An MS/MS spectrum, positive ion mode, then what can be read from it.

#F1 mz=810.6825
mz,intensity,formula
60.0452,4,
121.1013,3,
184.0733,9,
247.2421,6,C18H31+
252.2685,10,C17H34N+
264.2687,97,C18H34N+
282.2791,6,C18H36NO+
366.3730,4,
384.3835,12,C24H50NO2+
390.2762,7,
393.3361,4,C25H45O3+
395.3517,3,
421.3674,24,C27H49O3+
618.6183,16,C41H80NO2+
630.6185,100,C42H80NO2+
632.6339,17,C42H82NO2+
648.6289,27,C42H82NO3+
810.6831,17,C48H92NO8+ precursor
hexosylceramide; HexCer 18:1;O2/24:1; C48H91NO8; [M+H]+. tR 20.3 min.

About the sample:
Species: Mus musculus
Mass spectrometer: Q Exactive
Material: whole brain
Extract: chloroform lipid extract, 3x diluted
Genotype: wild type
Title: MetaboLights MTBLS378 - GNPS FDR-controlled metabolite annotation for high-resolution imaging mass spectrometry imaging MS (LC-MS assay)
